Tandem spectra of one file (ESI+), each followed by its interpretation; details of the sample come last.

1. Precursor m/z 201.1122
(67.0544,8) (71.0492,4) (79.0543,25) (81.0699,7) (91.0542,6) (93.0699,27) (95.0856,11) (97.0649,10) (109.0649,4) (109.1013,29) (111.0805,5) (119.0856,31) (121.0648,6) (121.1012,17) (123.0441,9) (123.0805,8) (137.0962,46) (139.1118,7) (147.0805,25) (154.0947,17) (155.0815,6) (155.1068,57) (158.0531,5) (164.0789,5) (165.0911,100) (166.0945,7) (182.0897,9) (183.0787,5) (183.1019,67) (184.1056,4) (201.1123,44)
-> The ion is C10H17O4+. Estimated probability 1.00. Observed at 0.8 min.
Peak assignments: 67.0544: C5H7+; 71.0492: C4H7O+; 79.0543: C6H7+; 81.0699: C6H9+; 91.0542: C7H7+; 93.0699: C7H9+; 95.0856: C7H11+; 97.0649: C6H9O+; 109.0649: C7H9O+; 109.1013: C8H13+; 111.0805: C7H11O+; 119.0856: C9H11+; 121.0648: C8H9O+; 123.0441: C7H7O2+; 123.0805: C8H11O+; 137.0962: C9H13O+; 139.1118: C9H15O+; 147.0805: C10H11O+; 155.1068: C9H15O2+; 165.0911: C10H13O2+; 183.1019: C10H15O3+; 201.1123: C10H17O4+ precursor

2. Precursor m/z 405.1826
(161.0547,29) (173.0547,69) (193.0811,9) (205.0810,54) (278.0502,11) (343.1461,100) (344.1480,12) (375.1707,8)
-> Not annotated. Observed at 0.8 min.

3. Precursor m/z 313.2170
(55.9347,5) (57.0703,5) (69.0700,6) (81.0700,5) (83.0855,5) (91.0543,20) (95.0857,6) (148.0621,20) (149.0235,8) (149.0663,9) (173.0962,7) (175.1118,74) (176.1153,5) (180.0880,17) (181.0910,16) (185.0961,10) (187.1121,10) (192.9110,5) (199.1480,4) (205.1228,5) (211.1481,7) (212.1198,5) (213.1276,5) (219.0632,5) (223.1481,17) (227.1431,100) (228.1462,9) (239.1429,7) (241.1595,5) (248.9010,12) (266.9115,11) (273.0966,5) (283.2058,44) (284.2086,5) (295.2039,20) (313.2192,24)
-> The ion is C21H29O2+. Estimated probability 1.00. Observed at 0.8 min.
Peak assignments: 57.0703: C4H9+; 69.0700: C5H9+; 81.0700: C6H9+; 83.0855: C6H11+; 91.0543: C7H7+; 95.0857: C7H11+; 173.0962: C12H13O+; 175.1118: C12H15O+; 185.0961: C13H13O+; 187.1121: C13H15O+; 199.1480: C15H19+; 205.1228: C13H17O2+; 211.1481: C16H19+; 213.1276: C15H17O+; 223.1481: C17H19+; 227.1431: C16H19O+; 239.1429: C17H19O+; 241.1595: C17H21O+; 283.2058: C20H27O+; 313.2192: C21H29O2+ precursor

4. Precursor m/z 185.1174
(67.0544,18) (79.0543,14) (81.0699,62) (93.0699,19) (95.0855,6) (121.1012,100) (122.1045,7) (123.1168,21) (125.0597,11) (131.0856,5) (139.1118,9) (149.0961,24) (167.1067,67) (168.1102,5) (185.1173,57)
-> C10H17O3+; most likely C10H16O3 as [M+H]+. No structure assigned. Estimated probability 0.94. Observed at 0.8 min.
Peak assignments: 67.0544: C5H7+; 79.0543: C6H7+; 81.0699: C6H9+; 93.0699: C7H9+; 95.0855: C7H11+; 123.1168: C9H15+; 125.0597: C7H9O2+; 131.0856: C10H11+; 139.1118: C9H15O+; 149.0961: C10H13O+; 167.1067: C10H15O2+; 185.1173: C10H17O3+ precursor

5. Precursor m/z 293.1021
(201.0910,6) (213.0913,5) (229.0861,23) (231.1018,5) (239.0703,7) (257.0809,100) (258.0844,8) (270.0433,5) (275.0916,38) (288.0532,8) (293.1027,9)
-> Putatively Altenuene (C15H16O6, [M+H]+): COc1cc(O)c2c(c1)C1=CC(O)C(O)CC1(C)OC2=O. (Organoheterocyclic compounds > Benzopyrans). Observed at 0.8 min.
Peak assignments: 213.0913: C14H13O2+; 229.0861: C14H13O3+; 231.1018: C14H15O3+; 239.0703: C15H11O3+; 257.0809: C15H13O4+; 275.0916: C15H15O5+; 293.1027: C15H17O6+ precursor

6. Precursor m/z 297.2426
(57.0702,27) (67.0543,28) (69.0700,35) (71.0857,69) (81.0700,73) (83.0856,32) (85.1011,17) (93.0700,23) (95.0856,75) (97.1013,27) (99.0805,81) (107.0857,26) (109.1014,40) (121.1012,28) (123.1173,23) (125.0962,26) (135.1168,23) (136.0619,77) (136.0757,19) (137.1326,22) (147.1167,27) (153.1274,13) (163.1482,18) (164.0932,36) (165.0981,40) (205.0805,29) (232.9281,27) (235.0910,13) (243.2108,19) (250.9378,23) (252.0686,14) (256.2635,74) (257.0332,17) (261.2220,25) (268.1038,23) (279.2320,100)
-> The ion is C18H33O3+. Estimated probability 1.00. Observed at 0.8 min.
Peak assignments: 57.0702: C4H9+; 67.0543: C5H7+; 69.0700: C5H9+; 71.0857: C5H11+; 81.0700: C6H9+; 83.0856: C6H11+; 85.1011: C6H13+; 93.0700: C7H9+; 95.0856: C7H11+; 97.1013: C7H13+; 99.0805: C6H11O+; 107.0857: C8H11+; 109.1014: C8H13+; 123.1173: C9H15+; 125.0962: C8H13O+; 135.1168: C10H15+; 137.1326: C10H17+; 147.1167: C11H15+; 153.1274: C10H17O+; 163.1482: C12H19+; 243.2108: C18H27+; 261.2220: C18H29O+; 279.2320: C18H31O2+

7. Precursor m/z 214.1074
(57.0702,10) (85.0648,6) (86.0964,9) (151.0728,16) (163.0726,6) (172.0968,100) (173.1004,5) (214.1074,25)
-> The ion is C10H16NO4+. Estimated probability 1.00. Observed at 0.9 min.
Peak assignments: 57.0702: C4H9+; 85.0648: C5H9O+; 86.0964: C5H12N+; 172.0968: C8H14NO3+; 214.1074: C10H16NO4+ precursor

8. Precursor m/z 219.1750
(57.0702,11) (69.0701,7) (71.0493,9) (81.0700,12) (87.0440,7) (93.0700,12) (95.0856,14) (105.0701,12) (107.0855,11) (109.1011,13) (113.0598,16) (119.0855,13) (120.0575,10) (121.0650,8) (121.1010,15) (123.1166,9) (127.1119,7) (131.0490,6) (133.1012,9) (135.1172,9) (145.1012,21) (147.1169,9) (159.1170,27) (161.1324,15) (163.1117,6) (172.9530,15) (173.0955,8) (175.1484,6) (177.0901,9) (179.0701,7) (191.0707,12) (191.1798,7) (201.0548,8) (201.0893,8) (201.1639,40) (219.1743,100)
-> The ion is C15H23O+. Estimated probability 0.99. Observed at 0.9 min.
Peak assignments: 57.0702: C4H9+; 69.0701: C5H9+; 71.0493: C4H7O+; 81.0700: C6H9+; 93.0700: C7H9+; 95.0856: C7H11+; 105.0701: C8H9+; 107.0855: C8H11+; 109.1011: C8H13+; 119.0855: C9H11+; 120.0575: C8H8O+•; 121.0650: C8H9O+; 123.1166: C9H15+; 127.1119: C8H15O+; 133.1012: C10H13+; 135.1172: C10H15+; 145.1012: C11H13+; 147.1169: C11H15+; 159.1170: C12H15+; 161.1324: C12H17+; 163.1117: C11H15O+; 175.1484: C13H19+; 191.1798: C14H23+; 201.1639: C15H21+; 219.1743: C15H23O+ precursor

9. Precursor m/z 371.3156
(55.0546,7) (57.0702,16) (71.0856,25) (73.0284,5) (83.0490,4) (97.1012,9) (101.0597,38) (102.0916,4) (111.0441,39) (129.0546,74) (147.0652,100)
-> Tentative: Di(2-ethylhexyl) adipate (C22H42O4, [M+H]+), CCCCC(CC)COC(=O)CCCCC(=O)OCC(CC)CCCC, or a close isomer. Class: Lipids and lipid-like molecules > Fatty Acyls. Observed at 0.9 min.
Peak assignments: 55.0546: C4H7+; 57.0702: C4H9+; 71.0856: C5H11+; 101.0597: C5H9O2+; 111.0441: C6H7O2+; 129.0546: C6H9O3+; 147.0652: C6H11O4+

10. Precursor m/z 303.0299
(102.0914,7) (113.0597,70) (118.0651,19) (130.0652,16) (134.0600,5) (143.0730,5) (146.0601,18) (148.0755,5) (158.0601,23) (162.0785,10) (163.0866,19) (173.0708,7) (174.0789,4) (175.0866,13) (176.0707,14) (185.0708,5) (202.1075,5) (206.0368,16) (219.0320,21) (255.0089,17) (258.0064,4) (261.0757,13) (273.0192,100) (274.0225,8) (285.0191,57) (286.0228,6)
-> C12H13Cl2N2O3+; most likely C12H12Cl2N2O3 as [M+H]+. No structure assigned. Estimated probability 0.92. Observed at 0.9 min.
Peak assignments: 113.0597: C6H9O2+; 118.0651: C8H8N+; 130.0652: C9H8N+; 134.0600: C8H8NO+; 146.0601: C9H8NO+; 148.0755: C9H10NO+; 158.0601: C10H8NO+; 162.0785: C9H10N2O+•; 163.0866: C9H11N2O+; 173.0708: C10H9N2O+; 175.0866: C10H11N2O+; 176.0707: C10H10NO2+; 185.0708: C11H9N2O+; 206.0368: C11H9ClNO+; 219.0320: C11H8ClN2O+; 255.0089: C11H9Cl2N2O+; 273.0192: C11H11Cl2N2O2+; 285.0191: C12H11Cl2N2O2+

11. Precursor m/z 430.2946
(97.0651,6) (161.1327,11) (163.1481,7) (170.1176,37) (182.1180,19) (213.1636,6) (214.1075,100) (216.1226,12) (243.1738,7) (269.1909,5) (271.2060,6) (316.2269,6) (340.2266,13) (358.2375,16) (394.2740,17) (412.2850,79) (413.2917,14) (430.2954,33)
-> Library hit: CCC(C)c1c(O)c(C(=O)C2C3C(C)CC(C)CC3C=CC2C2(C)OC2C)c(O)n1C; C26H39NO4; [M+H]+. A positional isomer or stereoisomer could give the same spectrum. Observed at 1.0 min.
Peak assignments: 97.0651: C6H9O+; 161.1327: C12H17+; 163.1481: C12H19+; 170.1176: C9H16NO2+ from *c1c(O)c(C(C)CC)n(C)c1O; 182.1180: C10H16NO2+; 213.1636: C16H21+; 214.1075: C10H16NO4+; 243.1738: C17H23O+; 316.2269: C20H30NO2+; 340.2266: C22H30NO2+; 358.2375: C22H32NO3+ from *C1C=CC2CC(C)CC(C)C2C1C(=O)c1c(O)c(C(C)CC)n(C)c1O; 394.2740: C26H36NO2+; 412.2850: C26H38NO3+; 430.2954: C26H40NO4+ precursor

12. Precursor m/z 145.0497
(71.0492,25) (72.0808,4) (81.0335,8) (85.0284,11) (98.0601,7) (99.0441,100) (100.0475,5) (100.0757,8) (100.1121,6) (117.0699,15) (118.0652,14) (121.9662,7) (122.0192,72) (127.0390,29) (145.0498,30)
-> The ion is C6H9O4+. Estimated probability 1.00. Observed at 1.0 min.
Peak assignments: 71.0492: C4H7O+; 81.0335: C5H5O+; 85.0284: C4H5O2+; 99.0441: C5H7O2+; 127.0390: C6H7O3+; 145.0498: C6H9O4+ precursor

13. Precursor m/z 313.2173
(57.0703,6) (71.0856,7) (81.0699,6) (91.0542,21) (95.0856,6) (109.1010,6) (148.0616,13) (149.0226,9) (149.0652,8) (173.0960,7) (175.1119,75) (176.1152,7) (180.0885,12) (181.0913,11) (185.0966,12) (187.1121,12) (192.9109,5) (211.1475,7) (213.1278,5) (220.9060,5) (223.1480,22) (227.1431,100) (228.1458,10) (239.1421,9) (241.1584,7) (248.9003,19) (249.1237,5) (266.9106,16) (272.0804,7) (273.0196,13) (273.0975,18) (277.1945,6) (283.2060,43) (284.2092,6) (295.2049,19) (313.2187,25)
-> The ion is C21H29O2+. Estimated probability 1.00. Observed at 1.0 min.
Peak assignments: 57.0703: C4H9+; 71.0856: C5H11+; 81.0699: C6H9+; 91.0542: C7H7+; 95.0856: C7H11+; 109.1010: C8H13+; 173.0960: C12H13O+; 175.1119: C12H15O+; 185.0966: C13H13O+; 187.1121: C13H15O+; 211.1475: C16H19+; 213.1278: C15H17O+; 223.1480: C17H19+; 227.1431: C16H19O+; 241.1584: C17H21O+; 277.1945: C21H25+; 283.2060: C20H27O+; 295.2049: C21H27O+; 313.2187: C21H29O2+ precursor

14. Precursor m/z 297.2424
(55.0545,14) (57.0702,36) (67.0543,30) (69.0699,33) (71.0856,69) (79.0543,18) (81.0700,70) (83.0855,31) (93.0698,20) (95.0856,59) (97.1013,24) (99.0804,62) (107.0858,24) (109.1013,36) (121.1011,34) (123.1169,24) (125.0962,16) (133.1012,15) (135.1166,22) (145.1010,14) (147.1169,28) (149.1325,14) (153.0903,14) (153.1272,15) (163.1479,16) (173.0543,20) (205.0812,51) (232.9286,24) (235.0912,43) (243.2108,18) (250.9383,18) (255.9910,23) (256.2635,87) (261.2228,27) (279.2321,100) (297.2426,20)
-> The ion is C18H33O3+. Estimated probability 1.00. Observed at 1.0 min.
Peak assignments: 55.0545: C4H7+; 57.0702: C4H9+; 67.0543: C5H7+; 69.0699: C5H9+; 71.0856: C5H11+; 79.0543: C6H7+; 81.0700: C6H9+; 83.0855: C6H11+; 93.0698: C7H9+; 95.0856: C7H11+; 97.1013: C7H13+; 99.0804: C6H11O+; 107.0858: C8H11+; 109.1013: C8H13+; 123.1169: C9H15+; 125.0962: C8H13O+; 133.1012: C10H13+; 135.1166: C10H15+; 145.1010: C11H13+; 147.1169: C11H15+; 149.1325: C11H17+; 153.0903: C9H13O2+; 153.1272: C10H17O+; 163.1479: C12H19+; 243.2108: C18H27+; 279.2321: C18H31O2+; 297.2426: C18H33O3+ precursor

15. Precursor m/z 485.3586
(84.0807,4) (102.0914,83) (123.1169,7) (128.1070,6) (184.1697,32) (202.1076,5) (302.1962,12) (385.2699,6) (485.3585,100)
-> C26H49N2O6+; most likely C26H48N2O6 as [M+H]+. No structure assigned. Class: Piperidines. Estimated probability 0.99. Observed at 1.1 min.
Ranked candidates for C26H48N2O6 [M+H]+: CC1(C)CC(OC(=O)CCC(=O)OC2CC(C)(C)N(CCO)C(C)(C)C2)CC(C)(C)N1CCO: 0.49; CCON1C(C)(C)CC(OC(=O)CCC(=O)OC2CC(C)(C)N(OCC)C(C)(C)C2)CC1(C)C: 0.05; not listed: 0.46
Peak assignments: 84.0807: C5H10N+; 102.0914: C5H12NO+; 123.1169: C9H15+; 128.1070: C7H14NO+; 184.1697: C11H22NO+; 202.1076: C9H16NO4+; 302.1962: C15H28NO5+; 385.2699: C20H37N2O5+; 485.3585: C26H49N2O6+ precursor

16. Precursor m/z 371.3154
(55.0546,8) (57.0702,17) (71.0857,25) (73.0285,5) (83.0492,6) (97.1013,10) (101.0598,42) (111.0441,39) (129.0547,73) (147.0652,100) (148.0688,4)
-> Putatively Di(2-ethylhexyl) adipate (C22H42O4, [M+H]+): CCCCC(CC)COC(=O)CCCCC(=O)OCC(CC)CCCC A positional isomer or stereoisomer could give the same spectrum. Compound class: Lipids and lipid-like molecules > Fatty Acyls. Observed at 1.1 min.
Peak assignments: 55.0546: C4H7+; 57.0702: C4H9+ from *CCCC; 71.0857: C5H11+; 101.0598: C5H9O2+; 111.0441: C6H7O2+; 129.0547: C6H9O3+; 147.0652: C6H11O4+

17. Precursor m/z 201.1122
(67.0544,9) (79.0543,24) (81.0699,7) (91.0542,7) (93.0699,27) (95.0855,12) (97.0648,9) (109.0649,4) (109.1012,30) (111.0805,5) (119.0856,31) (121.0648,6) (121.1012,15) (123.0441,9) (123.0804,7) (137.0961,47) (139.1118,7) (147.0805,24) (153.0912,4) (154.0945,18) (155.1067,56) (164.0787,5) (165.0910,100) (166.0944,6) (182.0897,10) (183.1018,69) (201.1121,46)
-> The ion is C10H17O4+. Estimated probability 1.00. Observed at 1.1 min.
Peak assignments: 67.0544: C5H7+; 79.0543: C6H7+; 81.0699: C6H9+; 91.0542: C7H7+; 93.0699: C7H9+; 95.0855: C7H11+; 97.0648: C6H9O+; 109.0649: C7H9O+; 109.1012: C8H13+; 111.0805: C7H11O+; 119.0856: C9H11+; 121.0648: C8H9O+; 123.0441: C7H7O2+; 123.0804: C8H11O+; 137.0961: C9H13O+; 139.1118: C9H15O+; 147.0805: C10H11O+; 153.0912: C9H13O2+; 155.1067: C9H15O2+; 165.0910: C10H13O2+; 183.1018: C10H15O3+; 201.1121: C10H17O4+ precursor

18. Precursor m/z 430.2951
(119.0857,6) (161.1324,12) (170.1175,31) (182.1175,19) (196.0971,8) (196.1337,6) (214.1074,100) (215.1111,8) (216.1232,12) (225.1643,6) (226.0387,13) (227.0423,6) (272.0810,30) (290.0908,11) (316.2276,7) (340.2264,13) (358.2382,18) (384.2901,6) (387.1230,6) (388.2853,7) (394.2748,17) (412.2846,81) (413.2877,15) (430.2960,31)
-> Level 3: C26H39NO4 | [M+H]+ | CCC(C)c1c(O)c(C(=O)C2C3C(C)CC(C)CC3C=CC2C2(C)OC2C)c(O)n1C or isomer. Observed at 1.1 min.
Peak assignments: 119.0857: C9H11+; 161.1324: C12H17+; 170.1175: C9H16NO2+; 182.1175: C10H16NO2+; 196.0971: C10H14NO3+; 196.1337: C11H18NO2+; 214.1074: C10H16NO4+; 225.1643: C17H21+; 316.2276: C20H30NO2+; 340.2264: C22H30NO2+; 358.2382: C22H32NO3+; 384.2901: C25H38NO2+; 388.2853: C24H38NO3+; 394.2748: C26H36NO2+; 412.2846: C26H38NO3+; 430.2960: C26H40NO4+ precursor

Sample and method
Species: Alternaria
Mass spectrometer: Q Exactive
Study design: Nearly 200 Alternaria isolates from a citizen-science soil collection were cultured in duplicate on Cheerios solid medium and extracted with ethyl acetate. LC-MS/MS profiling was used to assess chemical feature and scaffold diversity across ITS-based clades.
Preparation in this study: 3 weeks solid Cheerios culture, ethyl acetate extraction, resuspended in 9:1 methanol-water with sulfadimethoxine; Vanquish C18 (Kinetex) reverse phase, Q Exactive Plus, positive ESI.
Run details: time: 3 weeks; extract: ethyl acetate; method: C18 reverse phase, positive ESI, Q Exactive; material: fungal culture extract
Title: Chemical and Genetic Fungal Diversity
Keywords: LCMS, ALTERNARIA
Accession: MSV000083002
